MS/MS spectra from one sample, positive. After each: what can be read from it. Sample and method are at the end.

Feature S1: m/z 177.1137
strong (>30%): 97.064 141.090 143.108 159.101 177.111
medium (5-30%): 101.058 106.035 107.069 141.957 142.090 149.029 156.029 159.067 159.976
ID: Ion C8H17O4+, likely [M+H]+ of C8H16O4; structure open. Confidence 0.92. Retention time: 1.0 min.
Peaks: 97.064 = C6H9O+ | 101.058 = C5H9O2+ | 107.069 = C4H11O3+ | 141.090 = C8H13O2+ | 159.101 = C8H15O3+ | 177.111 = C8H17O4+ (precursor)

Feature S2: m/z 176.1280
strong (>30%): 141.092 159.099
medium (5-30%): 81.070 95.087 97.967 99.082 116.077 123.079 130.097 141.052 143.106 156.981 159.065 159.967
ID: Ion formula C8H18NO3+; adduct and structure open. Confidence 0.99. Retention time: 1.5 min.
Peaks: 81.070 = C6H9+ | 123.079 = C8H11O+ | 141.092 = C8H13O2+

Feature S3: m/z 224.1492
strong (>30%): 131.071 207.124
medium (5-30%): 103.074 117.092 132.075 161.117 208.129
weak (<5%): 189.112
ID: Ion C9H22NO5+, likely [M+NH4]+ of C9H18O5; structure open. Confidence 0.98. Retention time: 2.3 min.
Peaks: 103.074 = C5H11O2+ | 131.071 = C6H11O3+ | 161.117 = C8H17O3+ | 189.112 = C9H17O4+ | 207.124 = C9H19O5+

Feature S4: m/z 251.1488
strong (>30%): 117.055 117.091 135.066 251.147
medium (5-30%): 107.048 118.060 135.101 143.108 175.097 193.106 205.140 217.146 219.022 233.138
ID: Ion C11H23O6+, likely [M+H]+ of C11H22O6; structure open. Confidence 0.92. Retention time: 2.7 min.
Peaks: 107.048 = C7H7O+ | 117.055 = C5H9O3+ | 117.091 = C6H13O2+ | 135.066 = C5H11O4+ | 135.101 = C6H15O3+ | 175.097 = C8H15O4+ | 193.106 = C8H17O5+ | 233.138 = C11H21O5+ | 251.147 = C11H23O6+ (precursor)

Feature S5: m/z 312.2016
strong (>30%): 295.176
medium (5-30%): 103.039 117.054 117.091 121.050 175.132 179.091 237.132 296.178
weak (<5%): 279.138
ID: Ion C13H30NO7+, likely [M+NH4]+ of C13H26O7; structure open. Confidence 0.97. Retention time: 2.9 min.
Peaks: 103.039 = C4H7O3+ | 117.054 = C5H9O3+ | 117.091 = C6H13O2+ | 121.050 = C4H9O4+ | 175.132 = C9H19O3+ | 179.091 = C7H15O5+ | 237.132 = C10H21O6+ | 295.176 = C13H27O7+

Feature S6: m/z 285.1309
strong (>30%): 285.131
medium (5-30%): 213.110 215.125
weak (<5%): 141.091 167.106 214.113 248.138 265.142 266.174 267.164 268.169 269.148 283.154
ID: Ion C12H22NaO6+, likely [M+Na]+ of C12H22O6; structure open. Class: Carboxylic acids and derivatives. Confidence 0.92. Retention time: 2.9 min.
Peaks: 141.091 = C8H13O2+ | 167.106 = C10H15O2+ | 213.110 = C9H18NaO4+ | 215.125 = C9H20NaO4+ | 285.131 = C12H22NaO6+ (precursor)

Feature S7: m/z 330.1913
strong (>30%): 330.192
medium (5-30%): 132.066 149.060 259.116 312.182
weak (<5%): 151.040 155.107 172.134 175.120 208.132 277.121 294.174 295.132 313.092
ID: Best ion formula, uncertain: C16H28NO6+. Confidence 0.51. Retention time: 2.9 min.
Peaks: 132.066 = C5H10NO3+ | 149.060 = C9H9O2+ | 151.040 = C8H7O3+ | 155.107 = C9H15O2+ | 172.134 = C9H18NO2+ | 208.132 = C12H18NO2+ | 259.116 = C12H19O6+ | 312.182 = C16H26NO5+ | 330.192 = C16H28NO6+ (precursor)

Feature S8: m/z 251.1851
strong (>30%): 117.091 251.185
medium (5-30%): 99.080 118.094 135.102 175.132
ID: Ion C12H27O5+, likely [M+H]+ of C12H26O5; structure open. Class: Organooxygen compounds. Confidence 0.99. Retention time: 2.9 min.
Peaks: 99.080 = C6H11O+ | 117.091 = C6H13O2+ | 135.102 = C6H15O3+ | 175.132 = C9H19O3+ | 251.185 = C12H27O5+ (precursor)
Possible structures for C12H26O5 [M+H]+ (probability): CC(O)COCC(C)OC(C)COCC(C)O (29%) | Tetrapropylene glycol, CC(O)COC(C)COC(C)COC(C)CO (18%) | CC(O)COC(C)COCC(C)OCC(C)O (17%) | 1-[2-[2-(2-hydroxypropoxy)propoxy]propoxy]propan-2-ol, CC(O)COCC(C)OCC(C)OCC(C)O (9%) | 3-[3-[3-(3-hydroxypropoxy)propoxy]propoxy]propan-1-ol, OCCCOCCCOCCCOCCCO (9%) | something else (18%)

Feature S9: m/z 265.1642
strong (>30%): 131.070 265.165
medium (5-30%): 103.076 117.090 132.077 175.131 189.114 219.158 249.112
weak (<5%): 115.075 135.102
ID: Ion C12H25O6+, likely [M+H]+ of C12H24O6; structure open. Confidence 0.97. Retention time: 2.9 min.
Peaks: 103.076 = C5H11O2+ | 115.075 = C6H11O2+ | 117.090 = C6H13O2+ | 131.070 = C6H11O3+ | 135.102 = C6H15O3+ | 219.158 = C11H23O4+ | 265.165 = C12H25O6+ (precursor)
Possible structures for C12H24O6 [M+H]+ (probability): CC(O)COC(C)COC(C)COC(C)C(=O)O (in silico) (14%) | 2-[2-(2-hydroxypropoxy)propoxy]propyl 2-hydroxypropanoate, CC(O)COC(C)COC(C)COC(=O)C(C)O (5%) | CC(CO)OCC(C)OCC(C)OCC(O)C=O (4%) | something else (77%)

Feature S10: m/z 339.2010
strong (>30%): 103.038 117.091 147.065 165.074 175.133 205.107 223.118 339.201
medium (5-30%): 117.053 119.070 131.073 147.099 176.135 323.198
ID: Ion C15H31O8+, likely [M+H]+ of C15H30O8; structure open. Confidence 0.95. Retention time: 3.0 min.
Peaks: 103.038 = C4H7O3+ | 117.053 = C5H9O3+ | 117.091 = C6H13O2+ | 119.070 = C5H11O3+ | 147.065 = C6H11O4+ | 175.133 = C9H19O3+ | 205.107 = C9H17O5+ | 223.118 = C9H19O6+ | 339.201 = C15H31O8+ (precursor)

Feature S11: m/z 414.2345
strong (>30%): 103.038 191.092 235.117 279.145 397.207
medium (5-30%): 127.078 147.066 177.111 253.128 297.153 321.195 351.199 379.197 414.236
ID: Ion C17H36NO10+, likely [M+NH4]+ of C17H32O10; structure open. Class: Carboxylic acids and derivatives. Confidence 0.95. Retention time: 3.1 min.
Peaks: 103.038 = C4H7O3+ | 147.066 = C6H11O4+ | 177.111 = C8H17O4+ | 191.092 = C8H15O5+ | 235.117 = C10H19O6+ | 253.128 = C10H21O7+ | 279.145 = C12H23O7+ | 297.153 = C12H25O8+ | 351.199 = C16H31O8+ | 379.197 = C17H31O9+ | 397.207 = C17H33O10+ | 414.236 = C17H36NO10+ (precursor)

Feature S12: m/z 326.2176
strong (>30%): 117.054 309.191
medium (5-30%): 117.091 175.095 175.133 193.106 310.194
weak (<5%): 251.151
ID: Ion C14H32NO7+, likely [M+NH4]+ of C14H28O7; structure open. Confidence 0.99. Retention time: 3.2 min.
Peaks: 117.054 = C5H9O3+ | 117.091 = C6H13O2+ | 175.095 = C8H15O4+ | 175.133 = C9H19O3+ | 193.106 = C8H17O5+ | 309.191 = C14H29O7+

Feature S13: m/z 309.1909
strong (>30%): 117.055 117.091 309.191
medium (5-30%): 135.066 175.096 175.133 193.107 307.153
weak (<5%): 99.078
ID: Ion C14H29O7+, likely [M+H]+ of C14H28O7; structure open. Confidence 0.96. Retention time: 3.2 min.
Peaks: 117.055 = C5H9O3+ | 117.091 = C6H13O2+ | 135.066 = C5H11O4+ | 175.096 = C8H15O4+ | 175.133 = C9H19O3+ | 193.107 = C8H17O5+ | 309.191 = C14H29O7+ (precursor)

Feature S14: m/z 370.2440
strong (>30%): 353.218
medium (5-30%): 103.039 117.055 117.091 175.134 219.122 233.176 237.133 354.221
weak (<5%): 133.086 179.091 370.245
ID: Ion C16H36NO8+, likely [M+NH4]+ of C16H32O8; structure open. Confidence 0.96. Retention time: 3.3 min.
Peaks: 103.039 = C4H7O3+ | 117.055 = C5H9O3+ | 117.091 = C6H13O2+ | 133.086 = C6H13O3+ | 175.134 = C9H19O3+ | 179.091 = C7H15O5+ | 233.176 = C12H25O4+ | 237.133 = C10H21O6+ | 353.218 = C16H33O8+ | 370.245 = C16H36NO8+ (precursor)

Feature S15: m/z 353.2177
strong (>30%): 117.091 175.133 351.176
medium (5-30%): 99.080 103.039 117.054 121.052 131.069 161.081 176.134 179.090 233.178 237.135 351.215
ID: Ion C16H33O8+, likely [M+H]+ of C16H32O8; structure open. Confidence 0.93. Retention time: 3.3 min.
Peaks: 99.080 = C6H11O+ | 103.039 = C4H7O3+ | 117.054 = C5H9O3+ | 117.091 = C6H13O2+ | 161.081 = C7H13O4+ | 175.133 = C9H19O3+ | 237.135 = C10H21O6+

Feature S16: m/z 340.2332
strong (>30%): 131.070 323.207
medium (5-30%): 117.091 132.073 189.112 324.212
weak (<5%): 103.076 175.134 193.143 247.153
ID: Ion C15H34NO7+, likely [M+NH4]+ of C15H30O7; structure open. Confidence 0.97. Retention time: 3.4 min.
Peaks: 103.076 = C5H11O2+ | 117.091 = C6H13O2+ | 131.070 = C6H11O3+ | 193.143 = C9H21O4+ | 247.153 = C12H23O5+ | 323.207 = C15H31O7+
Possible structures for C15H30O7 [M+NH4]+ (probability): CC(O)COC(C)COC(C)COC(C)COC(C)C(=O)O (in silico) (19%) | something else (81%)

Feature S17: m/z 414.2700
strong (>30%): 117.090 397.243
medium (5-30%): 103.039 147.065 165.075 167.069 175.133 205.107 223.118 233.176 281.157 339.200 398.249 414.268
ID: Ion C18H40NO9+, likely [M+NH4]+ of C18H36O9; structure open. Confidence 0.96. Retention time: 3.5 min.
Peaks: 103.039 = C4H7O3+ | 117.090 = C6H13O2+ | 147.065 = C6H11O4+ | 165.075 = C6H13O5+ | 167.069 = C9H11O3+ | 175.133 = C9H19O3+ | 205.107 = C9H17O5+ | 223.118 = C9H19O6+ | 233.176 = C12H25O4+ | 281.157 = C12H25O7+ | 339.200 = C15H31O8+ | 397.243 = C18H37O9+ | 414.268 = C18H40NO9+ (precursor)

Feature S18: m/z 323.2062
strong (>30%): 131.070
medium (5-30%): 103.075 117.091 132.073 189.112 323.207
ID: Ion C15H31O7+, likely [M+H]+ of C15H30O7; structure open. Confidence 0.97. Retention time: 3.5 min.
Peaks: 103.075 = C5H11O2+ | 117.091 = C6H13O2+ | 131.070 = C6H11O3+ | 189.112 = C9H17O4+ | 323.207 = C15H31O7+ (precursor)
Possible structures for C15H30O7 [M+H]+ (probability): CC(O)COC(C)COC(C)COC(C)COC(C)C(=O)O (in silico) (15%) | CC(O)COC(C)COC(C)COC(C)COCCC(=O)O (3%) | something else (82%)

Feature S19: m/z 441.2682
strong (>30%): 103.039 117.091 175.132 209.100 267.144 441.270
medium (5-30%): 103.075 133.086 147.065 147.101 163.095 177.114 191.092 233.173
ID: Ion C20H41O10+, likely [M+H]+ of C20H40O10; structure open. Confidence 0.96. Retention time: 3.5 min.
Peaks: 103.039 = C4H7O3+ | 103.075 = C5H11O2+ | 117.091 = C6H13O2+ | 133.086 = C6H13O3+ | 147.065 = C6H11O4+ | 147.101 = C7H15O3+ | 163.095 = C7H15O4+ | 175.132 = C9H19O3+ | 191.092 = C8H15O5+ | 209.100 = C8H17O6+ | 233.173 = C12H25O4+ | 267.144 = C11H23O7+ | 441.270 = C20H41O10+ (precursor)

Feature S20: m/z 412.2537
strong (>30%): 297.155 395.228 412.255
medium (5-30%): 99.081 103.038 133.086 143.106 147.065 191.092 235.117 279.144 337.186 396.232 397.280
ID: Ion C18H38NO9+, likely [M+NH4]+ of C18H34O9; structure open. Confidence 0.95. Retention time: 3.6 min.
Peaks: 99.081 = C6H11O+ | 103.038 = C4H7O3+ | 133.086 = C6H13O3+ | 143.106 = C8H15O2+ | 147.065 = C6H11O4+ | 191.092 = C8H15O5+ | 235.117 = C10H19O6+ | 279.144 = C12H23O7+ | 297.155 = C12H25O8+ | 337.186 = C15H29O8+ | 395.228 = C18H35O9+ | 412.255 = C18H38NO9+ (precursor)

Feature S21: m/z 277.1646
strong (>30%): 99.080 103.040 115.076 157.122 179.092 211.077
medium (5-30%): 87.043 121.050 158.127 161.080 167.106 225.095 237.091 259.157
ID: Best ion formula, uncertain: C13H25O6+. Confidence 0.86. Retention time: 3.6 min.
Peaks: 87.043 = C4H7O2+ | 99.080 = C6H11O+ | 103.040 = C4H7O3+ | 115.076 = C6H11O2+ | 121.050 = C4H9O4+ | 157.122 = C9H17O2+ | 161.080 = C7H13O4+ | 167.106 = C10H15O2+ | 179.092 = C7H15O5+

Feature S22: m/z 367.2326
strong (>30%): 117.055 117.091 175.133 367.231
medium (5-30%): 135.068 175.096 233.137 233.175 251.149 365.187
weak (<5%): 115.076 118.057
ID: Ion formula C17H35O8+; adduct and structure open. Confidence 1.00. Retention time: 3.6 min.
Peaks: 115.076 = C6H11O2+ | 117.055 = C5H9O3+ | 117.091 = C6H13O2+ | 175.096 = C8H15O4+ | 175.133 = C9H19O3+ | 233.137 = C11H21O5+ | 233.175 = C12H25O4+ | 251.149 = C11H23O6+ | 367.231 = C17H35O8+ (precursor)

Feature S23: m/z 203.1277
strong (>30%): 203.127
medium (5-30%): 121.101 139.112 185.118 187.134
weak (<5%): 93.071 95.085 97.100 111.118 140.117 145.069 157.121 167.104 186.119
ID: Ion C10H19O4+, likely [M+H]+ of C10H18O4; structure open. Class: Fatty Acyls. Confidence 0.94. Retention time: 3.7 min.
Peaks: 93.071 = C7H9+ | 95.085 = C7H11+ | 97.100 = C7H13+ | 111.118 = C8H15+ | 121.101 = C9H13+ | 139.112 = C9H15O+ | 185.118 = C10H17O3+ | 203.127 = C10H19O4+ (precursor)
Possible structures for C10H18O4 [M+H]+ (probability): Sebacic acid, O=C(O)CCCCCCCCC(=O)O (48%) | something else (52%)

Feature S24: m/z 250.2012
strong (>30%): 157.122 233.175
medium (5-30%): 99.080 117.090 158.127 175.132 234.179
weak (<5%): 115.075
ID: Ion C12H28NO4+, likely [M+NH4]+ of C12H24O4; structure open. Confidence 0.97. Retention time: 3.8 min.
Peaks: 99.080 = C6H11O+ | 115.075 = C6H11O2+ | 117.090 = C6H13O2+ | 157.122 = C9H17O2+ | 175.132 = C9H19O3+ | 233.175 = C12H25O4+

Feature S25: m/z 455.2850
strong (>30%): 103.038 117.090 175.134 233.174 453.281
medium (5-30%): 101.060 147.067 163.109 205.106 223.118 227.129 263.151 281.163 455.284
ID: Ion C21H43O10+, likely [M+H]+ of C21H42O10; structure open. Confidence 0.94. Retention time: 3.8 min.
Peaks: 101.060 = C5H9O2+ | 103.038 = C4H7O3+ | 117.090 = C6H13O2+ | 175.134 = C9H19O3+ | 205.106 = C9H17O5+ | 223.118 = C9H19O6+ | 233.174 = C12H25O4+ | 455.284 = C21H43O10+ (precursor)

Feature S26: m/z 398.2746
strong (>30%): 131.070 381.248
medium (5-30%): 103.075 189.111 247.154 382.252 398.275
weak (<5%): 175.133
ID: Ion C18H40NO8+, likely [M+NH4]+ of C18H36O8; structure open. Confidence 0.97. Retention time: 3.9 min.
Peaks: 103.075 = C5H11O2+ | 131.070 = C6H11O3+ | 175.133 = C9H19O3+ | 189.111 = C9H17O4+ | 381.248 = C18H37O8+ | 398.275 = C18H40NO8+ (precursor)
Possible structures for C18H36O8 [M+NH4]+ (probability): CC(O)COC(C)COC(C)COC(C)COC(C)COC(C)C(=O)O (in silico) (14%) | CC(O)COC(C)COC(C)COC(C)COC(C)COCCC(=O)O (7%) | CC(O)COC(C)COC(C)COC(C)C(=O)OC(C)COC(C)CO (7%) | something else (72%)

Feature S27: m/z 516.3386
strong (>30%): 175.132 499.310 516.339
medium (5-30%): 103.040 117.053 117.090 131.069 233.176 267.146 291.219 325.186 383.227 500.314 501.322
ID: Ion C23H50NO11+, likely [M+NH4]+ of C23H46O11; structure open. Confidence 0.95. Retention time: 3.9 min.
Peaks: 103.040 = C4H7O3+ | 117.053 = C5H9O3+ | 117.090 = C6H13O2+ | 131.069 = C6H11O3+ | 175.132 = C9H19O3+ | 233.176 = C12H25O4+ | 267.146 = C14H21NO4+• | 325.186 = C14H29O8+ | 383.227 = C17H35O9+ | 499.310 = C23H47O11+ | 516.339 = C23H50NO11+ (precursor)

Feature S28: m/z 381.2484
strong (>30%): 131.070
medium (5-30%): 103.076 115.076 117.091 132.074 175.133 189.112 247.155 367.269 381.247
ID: Ion C18H37O8+, likely [M+H]+ of C18H36O8; structure open. Class: Organooxygen compounds. Confidence 0.97. Retention time: 4.0 min.
Peaks: 103.076 = C5H11O2+ | 115.076 = C6H11O2+ | 117.091 = C6H13O2+ | 131.070 = C6H11O3+ | 175.133 = C9H19O3+ | 189.112 = C9H17O4+ | 247.155 = C12H23O5+ | 381.247 = C18H37O8+ (precursor)
Possible structures for C18H36O8 [M+H]+ (probability): CC(O)COC(C)COC(C)COC(C)COC(C)COC(C)C(=O)O (in silico) (15%) | CC(O)COC(C)COC(C)COC(C)C(=O)OC(C)COC(C)CO (9%) | CC(O)COC(C)COC(C)COC(C)COC(C)COCCC(=O)O (4%) | something else (72%)

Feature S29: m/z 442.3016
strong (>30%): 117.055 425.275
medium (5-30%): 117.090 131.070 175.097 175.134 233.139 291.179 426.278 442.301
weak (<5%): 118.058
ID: Ion C20H44NO9+, likely [M+NH4]+ of C20H40O9; structure open. Confidence 0.97. Retention time: 4.0 min.
Peaks: 117.055 = C5H9O3+ | 117.090 = C6H13O2+ | 131.070 = C6H11O3+ | 175.097 = C8H15O4+ | 175.134 = C9H19O3+ | 233.139 = C11H21O5+ | 425.275 = C20H41O9+ | 442.301 = C20H44NO9+ (precursor)
Possible structures for C20H40O9 [M+NH4]+ (probability): CC(O)COC(C)COC(C)COC(C)COC(C)COC(C)COCC(=O)O (in silico) (15%) | CC(CO)OCC(C)OCC(C)OCC(C)OCC(C)OCC(C)OCC(=O)O (in silico) (5%) | something else (80%)

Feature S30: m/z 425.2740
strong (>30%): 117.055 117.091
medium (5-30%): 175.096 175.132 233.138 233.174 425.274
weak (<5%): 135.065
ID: Ion C20H41O9+, likely [M+H]+ of C20H40O9; structure open. Confidence 0.95. Retention time: 4.0 min.
Peaks: 117.055 = C5H9O3+ | 117.091 = C6H13O2+ | 135.065 = C5H11O4+ | 175.096 = C8H15O4+ | 175.132 = C9H19O3+ | 233.138 = C11H21O5+ | 233.174 = C12H25O4+ | 425.274 = C20H41O9+ (precursor)
Possible structures for C20H40O9 [M+H]+ (probability): CC(O)COC(C)COC(C)COC(C)COC(C)COC(C)COCC(=O)O (in silico) (14%) | CC(CO)OCC(C)OCC(C)OCC(C)OCC(C)OCC(C)OCC(=O)O (in silico) (3%) | something else (83%)

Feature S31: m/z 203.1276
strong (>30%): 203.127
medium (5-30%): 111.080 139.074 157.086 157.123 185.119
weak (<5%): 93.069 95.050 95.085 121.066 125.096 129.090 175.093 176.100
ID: Ion C10H19O4+, likely [M+H]+ of C10H18O4; structure open. Confidence 0.96. Retention time: 4.0 min.
Peaks: 93.069 = C7H9+ | 95.050 = C6H7O+ | 95.085 = C7H11+ | 111.080 = C7H11O+ | 125.096 = C8H13O+ | 129.090 = C7H13O2+ | 139.074 = C8H11O2+ | 157.086 = C8H13O3+ | 157.123 = C9H17O2+ | 203.127 = C10H19O4+ (precursor)
Possible structures for C10H18O4 [M+H]+ (probability): 8-ethoxy-8-oxooctanoic acid, CCOC(=O)CCCCCCC(=O)O (15%) | something else (85%)

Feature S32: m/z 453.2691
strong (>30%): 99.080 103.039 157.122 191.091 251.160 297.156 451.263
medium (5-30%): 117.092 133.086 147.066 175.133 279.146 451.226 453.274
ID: Ion formula C21H41O10+; adduct and structure open. Confidence 0.97. Retention time: 4.0 min.
Peaks: 99.080 = C6H11O+ | 103.039 = C4H7O3+ | 117.092 = C6H13O2+ | 133.086 = C6H13O3+ | 157.122 = C9H17O2+ | 175.133 = C9H19O3+ | 191.091 = C8H15O5+ | 279.146 = C12H23O7+ | 297.156 = C12H25O8+ | 453.274 = C21H41O10+ (precursor)

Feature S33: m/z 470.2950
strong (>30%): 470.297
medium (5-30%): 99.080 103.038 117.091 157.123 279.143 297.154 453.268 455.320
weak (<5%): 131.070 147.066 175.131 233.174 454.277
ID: Ion C21H44NO10+, likely [M+NH4]+ of C21H40O10; structure open. Confidence 0.92. Retention time: 4.0 min.
Peaks: 99.080 = C6H11O+ | 103.038 = C4H7O3+ | 117.091 = C6H13O2+ | 131.070 = C6H11O3+ | 147.066 = C6H11O4+ | 157.123 = C9H17O2+ | 233.174 = C12H25O4+ | 279.143 = C12H23O7+ | 297.154 = C12H25O8+ | 453.268 = C21H41O10+ | 470.297 = C21H44NO10+ (precursor)
Possible structures for C21H40O10 [M+NH4]+ (probability): C=CCOCC(C)OCC(C)OCCOCCOCCOCCOCCOCC(=O)O (in silico) (14%) | something else (86%)

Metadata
Mass spectrometer: maXis
Study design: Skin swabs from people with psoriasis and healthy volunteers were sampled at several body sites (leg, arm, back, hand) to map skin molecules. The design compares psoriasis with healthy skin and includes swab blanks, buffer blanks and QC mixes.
Run details: run type: blank
Dataset: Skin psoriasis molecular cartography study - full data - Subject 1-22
